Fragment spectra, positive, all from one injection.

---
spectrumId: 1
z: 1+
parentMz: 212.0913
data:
- [114.0553, 5, "C5H8NO2+ loss of C5H6O2"]
- [138.0916, 5, "C8H12NO+ loss of C2H2O3"]
- [152.0708, 7, "C8H10NO2+ loss of C2H4O2"]
- [166.0862, 7, "C9H12NO2+ loss of CH2O2"]
- [171.0768, 4]
- [184.0972, 100, "C9H14NO3+ loss of CO"]
- [189.0438, 5]
- [194.0812, 20, "C10H12NO3+ loss of H2O"]
- [194.1178, 3]
- [195.0771, 5]
- [212.0912, 95, "precursor"]
Annotation: Ion formula C10H14NO4+; adduct and structure open. Observed at 1.5 min.

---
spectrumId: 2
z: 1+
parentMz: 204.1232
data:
- [76.0401, 20, "C2H6NO2+ loss of C7H12O2"]
- [81.0705, 6, "C6H9+ loss of C3H9NO4"]
- [83.0862, 20, "C6H11+ loss of C3H7NO4"]
- [84.0452, 5, "C4H6NO+ loss of C5H12O3"]
- [96.0814, 4]
- [98.0971, 3]
- [107.0496, 8, "C7H7O+ loss of C2H11NO3"]
- [109.0654, 4, "C7H9O+ loss of C2H9NO3"]
- [111.0809, 10, "C7H11O+ loss of C2H7NO3"]
- [124.0761, 5, "C7H10NO+ loss of C2H8O3"]
- [125.0601, 3]
- [126.0554, 8, "C6H8NO2+ loss of C3H10O2"]
- [127.0394, 5, "C6H7O3+ loss of C3H11NO"]
- [129.0914, 5, "C7H13O2+ loss of C2H5NO2"]
- [140.1070, 8, "C8H14NO+ loss of CH2O2 + H2O"]
- [143.0705, 6, "C7H11O3+ loss of C2H7NO"]
- [144.1022, 5, "C7H14NO2+ loss of C2H4O2"]
- [151.0755, 4, "C9H11O2+ loss of 2 H2O + NH3"]
- [158.1542, 6]
- [168.1021, 87, "C9H14NO2+ loss of 2 H2O"]
- [169.0862, 5, "C9H13O3+ loss of H2O + NH3"]
- [172.0388, 7]
- [181.0441, 3]
- [186.1127, 100, "C9H16NO3+ loss of H2O"]
- [187.0966, 3]
- [204.1231, 5, "precursor"]
Annotation: Ion formula C9H18NO4+; adduct and structure open. Observed at 2.0 min.

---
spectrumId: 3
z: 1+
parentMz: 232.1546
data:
- [76.0401, 7, "C2H6NO2+ loss of C9H16O2"]
- [85.0291, 100, "C4H5O2+ loss of C7H17NO2"]
- [93.0705, 3]
- [97.0654, 7, "C6H9O+ loss of C5H13NO3"]
- [115.0759, 5, "C6H11O2+ loss of C5H11NO2"]
- [120.0037, 3]
- [139.0753, 5, "C8H11O2+ loss of C3H11NO2"]
- [144.1023, 4, "C7H14NO2+ loss of C4H8O2"]
- [151.0759, 4, "C9H11O2+ loss of C2H11NO2"]
- [168.1018, 3]
- [173.0812, 21, "C8H13O4+ loss of C3H9N"]
- [186.1133, 8, "C9H16NO3+ loss of C2H6O"]
- [214.1092, 4]
- [214.1440, 8, "C11H20NO3+ loss of H2O"]
- [232.1546, 52, "precursor"]
Annotation: Lipid: CAR 4:0 (C11H21NO4, [M+H]+). Observed at 1.6 min.

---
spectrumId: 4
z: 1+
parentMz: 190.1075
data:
- [76.0401, 73, "C2H6NO2+ loss of C6H10O2"]
- [81.0706, 24, "C6H9+ loss of C2H7NO4"]
- [97.0654, 13, "C6H9O+ loss of C2H7NO3"]
- [99.0812, 4]
- [109.0653, 7, "C7H9O+ loss of CH7NO3"]
- [109.1018, 4]
- [126.0918, 5, "C7H12NO+ loss of CH2O2 + H2O"]
- [127.0757, 28, "C7H11O2+ loss of CH5NO2"]
- [130.1230, 100]
- [137.0600, 9, "C8H9O2+ loss of 2 H2O + NH3"]
- [144.1015, 4, "C7H14NO2+ loss of CH2O2"]
- [144.1388, 3]
- [145.0862, 13, "C7H13O3+ loss of CH3NO"]
- [154.1226, 3]
- [155.0703, 14, "C8H11O3+ loss of H2O + NH3"]
- [162.0552, 23]
- [172.0971, 19, "C8H14NO3+ loss of H2O"]
- [172.1333, 6]
- [190.1071, 3, "precursor"]
Annotation: Ion formula C8H16NO4+; adduct and structure open. Class: Carboxylic acids and derivatives. Observed at 1.7 min.

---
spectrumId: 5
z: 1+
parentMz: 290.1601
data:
- [83.0498, 3, "C5H7O+"]
- [85.0290, 62, "C4H5O2+"]
- [101.0602, 11, "C5H9O2+ loss of C8H15NO4"]
- [111.0445, 39, "C6H7O2+ loss of C7H17NO4"]
- [129.0549, 23, "C6H9O3+ loss of C7H15NO3"]
- [144.1021, 5, "C7H14NO2+ loss of C6H10O4"]
- [147.0653, 9]
- [213.0758, 25, "C10H13O5+ loss of C3H11NO"]
- [231.0865, 16, "C10H15O6+ loss of C3H9N"]
- [290.1599, 100, "precursor"]
Annotation: Lipid CAR 6:1;O2 (C13H23NO6, [M+H]+), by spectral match. Only the carbons, unsaturation and extra oxygens of the chain are known. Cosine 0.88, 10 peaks. Observed at 1.7 min.

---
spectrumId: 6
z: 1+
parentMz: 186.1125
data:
- [76.0401, 12, "C2H6NO2+ loss of C7H10O"]
- [81.0706, 9, "C6H9+ loss of C3H7NO3"]
- [83.0862, 14, "C6H11+ loss of C3H5NO3"]
- [84.0451, 19, "C4H6NO+ loss of C5H10O2"]
- [84.9604, 21]
- [85.0291, 7, "C4H5O2+ loss of C5H11NO"]
- [97.0654, 9, "C6H9O+ loss of C3H7NO2"]
- [98.0607, 8, "C5H8NO+ loss of C4H8O2"]
- [98.0969, 9, "C6H12N+ loss of C3H4O3"]
- [98.9873, 7]
- [110.9904, 19]
- [111.0809, 6, "C7H11O+ loss of C2H5NO2"]
- [114.0553, 9, "C5H8NO2+ loss of C4H8O"]
- [116.9977, 6]
- [123.0809, 6, "C8H11O+ loss of CH5NO2"]
- [124.0761, 9, "C7H10NO+ loss of C2H6O2"]
- [126.0553, 50, "C6H8NO2+ loss of C3H8O"]
- [138.0552, 6, "C7H8NO2+ loss of C2H8O"]
- [140.0707, 15, "C7H10NO2+ loss of C2H6O"]
- [140.1068, 14, "C8H14NO+ loss of CH2O2"]
- [141.0911, 6, "C8H13O2+ loss of CH3NO"]
- [144.0658, 14, "C6H10NO3+ loss of C3H6"]
- [144.9919, 6]
- [151.0757, 10, "C9H11O2+ loss of H2O + NH3"]
- [163.0029, 13]
- [168.0651, 11]
- [168.1020, 100, "C9H14NO2+ loss of H2O"]
- [186.1126, 84, "precursor"]
Annotation: Ion formula C9H16NO3+; adduct and structure open. Observed at 2.0 min.

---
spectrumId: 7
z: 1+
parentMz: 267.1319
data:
- [81.0707, 1]
- [84.0814, 1]
- [88.0400, 1, "C3H6NO2+ loss of C8H14NNaO2"]
- [90.9485, 1]
- [93.0703, 1]
- [96.0450, 3, "C5H6NO+ loss of C6H14NNaO3"]
- [113.9641, 15]
- [120.0118, 3]
- [121.0160, 1]
- [131.9746, 4]
- [154.0865, 1]
- [167.1067, 1]
- [172.0057, 1]
- [177.0547, 2]
- [179.1157, 25, "C8H16N2NaO+ loss of C3H4O3"]
- [180.0997, 7, "C8H15NNaO2+ loss of C3H5NO2"]
- [221.1283, 1]
- [225.1213, 3, "C9H18N2NaO3+ loss of C2H2O"]
- [244.0274, 1]
- [249.1221, 2, "C11H18N2NaO3+ loss of H2O"]
- [267.1324, 100, "precursor"]
Annotation: C11H20N2NaO4+; most likely C11H20N2O4 as [M+Na]+. No structure assigned. Observed at 1.9 min.
Possible structures for C11H20N2O4 [M+Na]+ (probability): CC(=O)NCCCCCC(NC(C)=O)C(=O)O (in silico), p=0.07; CC(=O)NC(CCCCN(C)C(C)=O)C(=O)O (in silico), p=0.05; not listed, p=0.88

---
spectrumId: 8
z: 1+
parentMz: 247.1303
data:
- [81.0706, 4, "C6H9+ loss of C4H10N2O5"]
- [86.0971, 100, "C5H12N+ loss of C5H7NO5"]
- [88.0400, 6, "C3H6NO2+ loss of C7H13NO3"]
- [99.0809, 3]
- [104.0535, 7]
- [115.0507, 5, "C4H7N2O2+ loss of C6H12O3"]
- [116.0711, 11, "C5H10NO2+ loss of C5H9NO3"]
- [132.1022, 46, "C6H14NO2+ loss of C4H5NO3"]
- [137.0601, 3]
- [155.1181, 12, "C8H15N2O+ loss of C2H4O4"]
- [183.1134, 5, "C9H15N2O2+ loss of CH2O2 + H2O"]
- [184.0974, 9, "C9H14NO3+ loss of CH5NO2"]
- [201.1235, 90, "C9H17N2O3+ loss of CH2O2"]
- [212.0914, 4]
- [229.1188, 4, "C10H17N2O4+ loss of H2O"]
- [230.1025, 5, "C10H16NO5+ loss of NH3"]
- [247.1294, 23, "precursor"]
Annotation: C10H19N2O5+; most likely C10H18N2O5 as [M+H]+. No structure assigned. Observed at 1.5 min.
Possible structures for C10H18N2O5 [M+H]+ (probability): beta-Aspartylleucine, CC(C)CC(NC(=O)CC(N)C(=O)O)C(=O)O, p=0.41; Asp-Ile, CCC(C)C(NC(=O)C(N)CC(=O)O)C(=O)O, p=0.03; not listed, p=0.56

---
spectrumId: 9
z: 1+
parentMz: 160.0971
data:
- [76.0400, 100, "C2H6NO2+ loss of C5H8O"]
- [85.0655, 62, "C5H9O+ loss of C2H5NO2"]
- [86.0607, 5, "C4H8NO+ loss of C3H6O2"]
- [90.0556, 5, "C3H8NO2+ loss of C4H6O"]
- [90.9483, 5]
- [100.0763, 7, "C5H10NO+ loss of C2H4O2"]
- [113.9641, 44]
- [114.0918, 26, "C6H12NO+ loss of CH2O2"]
- [131.9744, 13]
- [141.9588, 3]
- [142.0863, 22, "C7H12NO2+ loss of H2O"]
- [160.0969, 4, "precursor"]
Annotation: C7H14NO3+; most likely C7H13NO3 as [M+H]+. No structure assigned. Observed at 1.7 min.
Possible structures for C7H13NO3 [M+H]+ (probability): Gly-C5:0, CCCCC(=O)NCC(=O)O, p=0.07; Isovalerylglycine, CC(C)CC(=O)NCC(=O)O, p=0.07; not listed, p=0.86

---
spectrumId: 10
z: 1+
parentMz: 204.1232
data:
- [76.0400, 10, "C2H6NO2+ loss of C7H12O2"]
- [81.0705, 7, "C6H9+ loss of C3H9NO4"]
- [83.0862, 12, "C6H11+ loss of C3H7NO4"]
- [84.0451, 7, "C4H6NO+ loss of C5H12O3"]
- [98.0606, 5, "C5H8NO+ loss of C4H10O3"]
- [98.0970, 9, "C6H12N+ loss of C3H6O4"]
- [109.0651, 6, "C7H9O+ loss of C2H9NO3"]
- [111.0809, 6, "C7H11O+ loss of C2H7NO3"]
- [114.0552, 5, "C5H8NO2+ loss of C4H10O2"]
- [116.0709, 5, "C5H10NO2+ loss of C4H8O2"]
- [124.0761, 5, "C7H10NO+ loss of C2H8O3"]
- [126.0553, 16, "C6H8NO2+ loss of C3H10O2"]
- [138.0551, 5, "C7H8NO2+ loss of C2H10O2"]
- [140.0706, 7, "C7H10NO2+ loss of C2H8O2"]
- [140.1070, 12, "C8H14NO+ loss of CH2O2 + H2O"]
- [143.0705, 6, "C7H11O3+ loss of C2H7NO"]
- [144.1022, 9, "C7H14NO2+ loss of C2H4O2"]
- [151.0756, 6, "C9H11O2+ loss of 2 H2O + NH3"]
- [158.0814, 24, "C7H12NO3+ loss of C2H6O"]
- [158.1173, 5, "C8H16NO2+ loss of CH2O2"]
- [158.1542, 5]
- [162.0761, 4, "C6H12NO4+ loss of C3H6"]
- [168.1020, 79, "C9H14NO2+ loss of 2 H2O"]
- [169.0862, 7, "C9H13O3+ loss of H2O + NH3"]
- [186.0784, 4]
- [186.1127, 100, "C9H16NO3+ loss of H2O"]
- [187.0970, 5, "C9H15O4+ loss of NH3"]
- [204.1228, 5, "precursor"]
Annotation: Ion formula C9H18NO4+; adduct and structure open. Observed at 1.8 min.

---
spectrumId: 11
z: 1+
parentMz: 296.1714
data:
- [81.0343, 3]
- [81.0706, 79, "C6H9+"]
- [85.0291, 100, "C4H5O2+"]
- [91.0397, 6, "C3H7O3+"]
- [97.0290, 25, "C5H5O2+ loss of C7H21NO5"]
- [99.0446, 5, "C5H7O2+ loss of C7H19NO5"]
- [99.0810, 91, "C6H11O+ loss of C6H15NO6"]
- [109.0289, 11, "C6H5O2+ loss of C6H21NO5"]
- [127.0393, 40, "C6H7O3+ loss of C6H19NO4"]
- [145.0497, 62, "C6H9O4+ loss of C6H17NO3"]
- [163.0604, 14, "C6H11O5+ loss of C6H15NO2"]
- [243.1230, 4]
- [250.1553, 12]
- [278.1504, 3]
- [279.1441, 11, "C12H23O7+ loss of NH3"]
Annotation: C12H26NO7+; most likely C12H22O7 as [M+NH4]+. No structure assigned. Class: Organooxygen compounds. Observed at 1.8 min.
Possible structures for C12H22O7 [M+NH4]+ (probability): OCC1OC(OC2CCC(O)CC2)C(O)C(O)C1O, p=0.06; OCC1OC(OC2CCCCC2O)C(O)C(O)C1O (in silico), p=0.04; not listed, p=0.90

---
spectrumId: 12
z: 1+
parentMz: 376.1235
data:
- [137.0600, 14, "C8H9O2+"]
- [165.0549, 100, "C9H9O3+"]
- [183.0655, 55, "C9H11O4+ loss of C6H11NO6"]
Annotation: C15H22NO10+; most likely C15H18O10 as [M+NH4]+. No structure assigned. Observed at 1.6 min.
Possible structures for C15H18O10 [M+NH4]+ (probability): O=C(O)CCc1cc(O)cc(OC2OC(C(=O)O)C(O)C(O)C2O)c1, p=0.08; O=C(CCc1cc(O)cc(O)c1)OC1OC(C(=O)O)C(O)C(O)C1O (in silico), p=0.03; not listed, p=0.89

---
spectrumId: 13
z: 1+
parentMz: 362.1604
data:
- [83.0498, 1, "C5H7O+"]
- [86.0969, 1]
- [101.0603, 4, "C5H9O2+"]
- [125.0598, 1]
- [151.0755, 1, "C9H11O2+"]
- [169.0498, 3, "C8H9O4+ loss of C11H15NO2"]
- [184.0761, 1, "C12H10NO+ loss of C7H14O5"]
- [201.0786, 4, "C12H11NO2+•"]
- [202.0864, 5, "C12H12NO2+ loss of C7H12O4"]
- [262.1075, 12, "C14H16NO4+ loss of C5H8O2"]
- [300.1233, 4, "C17H18NO4+ loss of C2H6O2"]
- [301.1311, 25, "C17H19NO4+•"]
- [302.1386, 3, "C17H20NO4+ loss of C2H4O2"]
- [362.1601, 100, "precursor"]
Annotation: The ion is best explained as C19H24NO6+. Observed at 1.7 min.

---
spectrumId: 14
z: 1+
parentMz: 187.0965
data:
- [79.0549, 13, "C6H7+ loss of C3H8O4"]
- [81.0342, 9, "C5H5O+ loss of C4H10O3"]
- [81.0706, 57, "C6H9+ loss of C3H6O4"]
- [83.0498, 40, "C5H7O+ loss of C4H8O3"]
- [85.0289, 8, "C4H5O2+ loss of C5H10O2"]
- [85.0655, 18, "C5H9O+ loss of C4H6O3"]
- [86.0971, 19]
- [93.0705, 42, "C7H9+ loss of C2H6O4"]
- [95.0498, 15, "C6H7O+ loss of C3H8O3"]
- [95.0861, 100, "C7H11+ loss of C2H4O4"]
- [97.0654, 18, "C6H9O+ loss of C3H6O3"]
- [99.0810, 62, "C6H11O+ loss of C3H4O3"]
- [103.0395, 9, "C4H7O3+ loss of C5H8O"]
- [105.0704, 22, "C8H9+ loss of CH6O4"]
- [109.0653, 37, "C7H9O+ loss of C2H6O3"]
- [113.0602, 15, "C6H9O2+ loss of C3H6O2"]
- [123.0808, 55, "C8H11O+ loss of CH2O2 + H2O"]
- [126.0915, 10]
- [127.0395, 8, "C6H7O3+ loss of C3H8O"]
- [127.0756, 32, "C7H11O2+ loss of C2H4O2"]
- [128.1073, 24]
- [133.0651, 14, "C9H9O+ loss of 3 H2O"]
- [141.0554, 8, "C7H9O3+ loss of C2H6O"]
- [141.0912, 92, "C8H13O2+ loss of CH2O2"]
- [145.1338, 29]
- [151.0755, 39, "C9H11O2+ loss of 2 H2O"]
- [169.0859, 28, "C9H13O3+ loss of H2O"]
- [187.0956, 24, "precursor"]
Annotation: Best formula C9H14O4 as [M+H]+; not identified further. Observed at 1.6 min.

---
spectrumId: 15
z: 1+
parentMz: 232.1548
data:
- [85.0291, 100, "C4H5O2+ loss of C7H17NO2"]
- [86.0971, 3]
- [173.0811, 22, "C8H13O4+ loss of C3H9N"]
- [232.1546, 48, "precursor"]
Annotation: acylcarnitine; CAR 4:0; C11H21NO4; [M+H]+. Branching and the place of the chain on the backbone are not determined. Observed at 1.8 min.

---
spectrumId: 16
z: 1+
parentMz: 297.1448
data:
- [81.0705, 1, "C6H9+"]
- [84.0815, 24, "C5H10N+"]
- [85.0290, 1, "C4H5O2+"]
- [85.0655, 3, "C5H9O+"]
- [86.0971, 3, "C5H12N+"]
- [95.0863, 1]
- [102.0919, 1, "C5H12NO+ loss of C9H9NO4"]
- [110.0969, 2, "C7H12N+ loss of C7H9NO5"]
- [122.0718, 1]
- [126.0553, 15, "C6H8NO2+ loss of C8H13NO3"]
- [126.0916, 8, "C7H12NO+ loss of C7H9NO4"]
- [128.1074, 1, "C7H14NO+ loss of C7H7NO4"]
- [130.0865, 16, "C6H12NO2+ loss of C8H9NO3"]
- [139.0982, 1]
- [148.1124, 1]
- [154.0866, 2, "C8H12NO2+ loss of C6H9NO3"]
- [165.0546, 2, "C9H9O3+ loss of C5H12N2O2"]
- [172.0971, 4, "C8H14NO3+ loss of C6H7NO2"]
- [183.0652, 3, "C9H11O4+ loss of C5H10N2O"]
- [192.1016, 2, "C11H14NO2+ loss of C3H7NO3"]
- [192.1385, 2, "C12H18NO+ loss of C2H3NO4"]
- [209.1290, 2, "C11H17N2O2+ loss of C3H4O3"]
- [210.1127, 2, "C11H16NO3+ loss of C3H5NO2"]
- [253.1546, 1]
- [255.1339, 4, "C12H19N2O4+ loss of C2H2O"]
- [279.0838, 1]
- [279.1315, 1]
- [297.1449, 100, "precursor"]
Annotation: C14H21N2O5+; most likely C14H20N2O5 as [M+H]+. No structure assigned. Observed at 1.7 min.
Possible structures (probability): CC(=O)NC(CCCCn1ccc(=O)c(O)c1C)C(=O)O as [M+H]+ (in silico), p=0.07; CC(=O)NC(CCCC[n+]1cc(O)cc(CO)c1)C(=O)O as [M]+, p=0.06; CC(=O)NC(CCCCn1cc(O)c(=O)cc1C)C(=O)O as [M+H]+ (in silico), p=0.05; not listed, p=0.82

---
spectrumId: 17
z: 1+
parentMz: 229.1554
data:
- [81.0707, 4]
- [83.0498, 4]
- [84.0451, 17, "C4H6NO+ loss of C7H15NO2"]
- [84.0815, 4, "C5H10N+ loss of C6H11NO3"]
- [86.0971, 58, "C5H12N+ loss of C6H9NO3"]
- [105.0703, 3]
- [109.0653, 4]
- [116.0711, 100, "C5H10NO2+ loss of C6H11NO"]
- [118.0867, 8, "C5H12NO2+ loss of C6H9NO"]
- [138.0915, 6, "C8H12NO+ loss of C3H9NO2"]
- [141.1022, 5, "C7H13N2O+ loss of C4H8O2"]
- [147.1172, 8]
- [151.0758, 5, "C9H11O2+ loss of C2H10N2O"]
- [155.1179, 5, "C8H15N2O+ loss of C3H6O2"]
- [165.1278, 3]
- [169.0859, 4]
- [175.1117, 3]
- [183.1132, 42, "C9H15N2O2+ loss of C2H6O"]
- [183.1486, 3]
- [211.1087, 16]
- [212.0919, 4]
- [229.1560, 78, "precursor"]
Annotation: C11H21N2O3+; most likely C11H20N2O3 as [M+H]+. No structure assigned. Observed at 1.9 min.

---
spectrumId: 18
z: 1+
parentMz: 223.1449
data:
- [81.0706, 4, "C6H9+ loss of C6H10N2O2"]
- [82.0658, 4, "C5H8N+ loss of C7H11NO2"]
- [87.0447, 5, "C4H7O2+ loss of C8H12N2"]
- [94.0657, 43, "C6H8N+ loss of C6H11NO2"]
- [95.0860, 5, "C7H11+ loss of C5H8N2O2"]
- [96.0814, 9, "C6H10N+ loss of C6H9NO2"]
- [97.0653, 4, "C6H9O+ loss of C6H10N2O"]
- [98.0606, 20, "C5H8NO+ loss of C7H11NO"]
- [116.0710, 43, "C5H10NO2+ loss of C7H9N"]
- [120.0812, 84, "C8H10N+ loss of C4H9NO2"]
- [121.0652, 4, "C8H9O+ loss of C4H10N2O"]
- [122.0968, 15, "C8H12N+ loss of C4H7NO2"]
- [123.0808, 6, "C8H11O+ loss of C4H8N2O"]
- [123.0919, 3, "C7H11N2+ loss of C5H8O2"]
- [124.0761, 11, "C7H10NO+ loss of C5H9NO"]
- [141.0912, 4, "C8H13O2+ loss of C4H6N2"]
- [142.0865, 25, "C7H12NO2+ loss of C5H7N"]
- [150.0915, 11, "C9H12NO+ loss of C3H7NO"]
- [159.0809, 4, "C11H11O+ loss of CH8N2O"]
- [162.0920, 3]
- [163.0752, 4, "C10H11O2+ loss of C2H8N2"]
- [177.0902, 4]
- [180.1021, 46, "C10H14NO2+ loss of C2H5N"]
- [182.0791, 35]
- [195.0005, 4]
- [205.0881, 3]
- [206.1177, 31, "C12H16NO2+ loss of NH3"]
- [223.1445, 100, "precursor"]
Annotation: Ion formula C12H19N2O2+; adduct and structure open. Observed at 1.9 min.

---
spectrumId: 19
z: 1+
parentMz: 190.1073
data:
- [76.0401, 100, "C2H6NO2+ loss of C6H10O2"]
- [81.0706, 17, "C6H9+ loss of C2H7NO4"]
- [97.0654, 18, "C6H9O+ loss of C2H7NO3"]
- [109.0651, 4, "C7H9O+ loss of CH7NO3"]
- [109.1016, 4]
- [121.9667, 3]
- [126.0918, 8, "C7H12NO+ loss of CH2O2 + H2O"]
- [126.1283, 3]
- [127.0758, 20, "C7H11O2+ loss of CH5NO2"]
- [130.1230, 12]
- [137.0598, 7, "C8H9O2+ loss of 2 H2O + NH3"]
- [144.1018, 4, "C7H14NO2+ loss of CH2O2"]
- [144.1386, 43]
- [145.0862, 9, "C7H13O3+ loss of CH3NO"]
- [146.0603, 4]
- [154.0856, 3]
- [155.0705, 11, "C8H11O3+ loss of H2O + NH3"]
- [162.0552, 15]
- [172.0972, 32, "C8H14NO3+ loss of H2O"]
- [172.1334, 6]
- [190.1072, 7, "precursor"]
Annotation: Ion formula C8H16NO4+; adduct and structure open. Observed at 1.6 min.

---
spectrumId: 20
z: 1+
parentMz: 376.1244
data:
- [137.0599, 13, "C8H9O2+"]
- [165.0549, 100, "C9H9O3+"]
- [183.0654, 54, "C9H11O4+ loss of C6H11NO6"]
Annotation: C15H22NO10+; most likely C15H18O10 as [M+NH4]+. No structure assigned. Observed at 1.7 min.
Possible structures for C15H18O10 [M+NH4]+ (probability): O=C(O)CCc1cc(O)cc(OC2OC(C(=O)O)C(O)C(O)C2O)c1, p=0.08; O=C(CCc1cc(O)cc(O)c1)OC1OC(C(=O)O)C(O)C(O)C1O (in silico), p=0.03; not listed, p=0.89

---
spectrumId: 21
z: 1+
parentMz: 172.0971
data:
- [76.0400, 6, "C2H6NO2+ loss of C6H8O"]
- [81.0706, 8, "C6H9+ loss of C2H5NO3"]
- [82.0659, 4]
- [84.0814, 36, "C5H10N+ loss of C3H4O3"]
- [85.0655, 3]
- [95.0497, 12, "C6H7O+ loss of C2H7NO2"]
- [98.0970, 19, "C6H12N+ loss of C2H2O3"]
- [101.0603, 5, "C5H9O2+ loss of C3H5NO"]
- [109.0653, 5, "C7H9O+ loss of CH5NO2"]
- [112.0763, 6, "C6H10NO+ loss of C2H4O2"]
- [113.0601, 36, "C6H9O2+ loss of C2H5NO"]
- [126.0917, 64, "C7H12NO+ loss of CH2O2"]
- [127.0756, 5, "C7H11O2+ loss of CH3NO"]
- [130.0865, 100, "C6H12NO2+ loss of C2H2O"]
- [136.0758, 3]
- [137.0600, 9, "C8H9O2+ loss of H2O + NH3"]
- [140.0424, 5]
- [148.9771, 3]
- [154.0863, 20, "C8H12NO2+ loss of H2O"]
- [172.0970, 82, "precursor"]
Annotation: Ion formula C8H14NO3+; adduct and structure open. Observed at 1.6 min.

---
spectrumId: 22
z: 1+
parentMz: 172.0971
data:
- [81.0705, 6, "C6H9+ loss of C2H5NO3"]
- [82.0658, 15, "C5H8N+ loss of C3H6O3"]
- [83.0498, 7, "C5H7O+ loss of C3H7NO2"]
- [83.0691, 4]
- [84.0815, 4]
- [94.0658, 6, "C6H8N+ loss of C2H6O3"]
- [98.0686, 4]
- [98.0970, 80, "C6H12N+ loss of C2H2O3"]
- [101.0603, 24, "C5H9O2+ loss of C3H5NO"]
- [107.0497, 6, "C7H7O+ loss of CH7NO2"]
- [108.0530, 3]
- [108.0814, 4, "C7H10N+ loss of CH2O2 + H2O"]
- [109.0288, 3]
- [109.0652, 3]
- [112.0477, 4]
- [112.0762, 5, "C6H10NO+ loss of C2H4O2"]
- [112.1125, 13]
- [126.0636, 6]
- [126.0917, 100, "C7H12NO+ loss of CH2O2"]
- [126.1280, 17]
- [130.0866, 6, "C6H12NO2+ loss of C2H2O"]
- [136.0476, 4]
- [136.0758, 10, "C8H10NO+ loss of 2 H2O"]
- [137.0599, 21, "C8H9O2+ loss of H2O + NH3"]
- [148.9772, 4]
- [154.0604, 3]
- [154.0864, 67, "C8H12NO2+ loss of H2O"]
- [172.0969, 84, "precursor"]
Annotation: Ion formula C8H14NO3+; adduct and structure open. Observed at 2.0 min.

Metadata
Source: Mus musculus
Acquired on: Q Exactive
Preparation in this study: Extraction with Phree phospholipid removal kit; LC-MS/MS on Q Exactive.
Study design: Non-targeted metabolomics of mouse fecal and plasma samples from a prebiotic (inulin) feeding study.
Extract: Phree phospholipid removal kit
Treatment: inulin prebiotic
Dataset: Plasma and Fecal Samples
